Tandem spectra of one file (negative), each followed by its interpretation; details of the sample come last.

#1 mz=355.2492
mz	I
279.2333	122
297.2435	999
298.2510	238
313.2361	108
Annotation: Ion formula C20H35O5-; adduct and structure open. Likely class: Fatty Acyls. Confidence 0.99. Eluted at 6.9 min.
Fragment ions: 297.2435 C18H33O3- (loss of C2H2O2); 279.2333 C18H31O2- (loss of C2H4O3)

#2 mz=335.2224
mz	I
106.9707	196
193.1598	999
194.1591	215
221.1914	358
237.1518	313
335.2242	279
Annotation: Ion formula C20H31O4-; adduct and structure open. Confidence 0.97. Eluted at 6.0 min.
Fragment ions: 335.2242 precursor; 221.1914 C15H25O- (loss of C5H6O3); 193.1598 C13H21O- (loss of C7H10O3)

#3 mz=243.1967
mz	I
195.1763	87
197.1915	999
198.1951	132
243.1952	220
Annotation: Ion formula C14H27O3-; adduct and structure open. Confidence 1.00. Eluted at 7.2 min.
Fragment ions: 243.1952 precursor; 197.1915 C13H25O- (loss of CH2O2); 195.1763 C13H23O- (loss of CH4O2)

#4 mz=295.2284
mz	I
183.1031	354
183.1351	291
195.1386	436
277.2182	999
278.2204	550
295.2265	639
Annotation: C18H31O3-; most likely C18H32O3 as [M-H]-. No structure assigned. Confidence 0.97. Eluted at 6.8 min.
Fragment ions: 295.2265 precursor; 277.2182 C18H29O2- (loss of H2O); 195.1386 C12H19O2- (loss of C6H12O); 183.1031 C10H15O3- (loss of C8H16)

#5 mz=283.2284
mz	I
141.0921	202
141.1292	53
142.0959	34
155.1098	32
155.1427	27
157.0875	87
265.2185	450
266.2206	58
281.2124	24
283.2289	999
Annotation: Ion formula C17H31O3-; adduct and structure open. Confidence 1.00. Eluted at 7.3 min.
Fragment ions: 283.2289 precursor; 265.2185 C17H29O2- (loss of H2O); 157.0875 C8H13O3- (loss of C9H18); 141.1292 C9H17O- (loss of C8H14O2); 141.0921 C8H13O2- (loss of C9H18O)

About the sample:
Source: Asparagopsis taxiformis
MS platform: Bruker timsTOF
Study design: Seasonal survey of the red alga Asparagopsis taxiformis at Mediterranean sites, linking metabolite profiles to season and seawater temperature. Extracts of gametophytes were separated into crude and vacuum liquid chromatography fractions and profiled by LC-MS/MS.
Run details: material: gametophyte thalli; sampling year: 2021; time: Summer; temp: 29
Project: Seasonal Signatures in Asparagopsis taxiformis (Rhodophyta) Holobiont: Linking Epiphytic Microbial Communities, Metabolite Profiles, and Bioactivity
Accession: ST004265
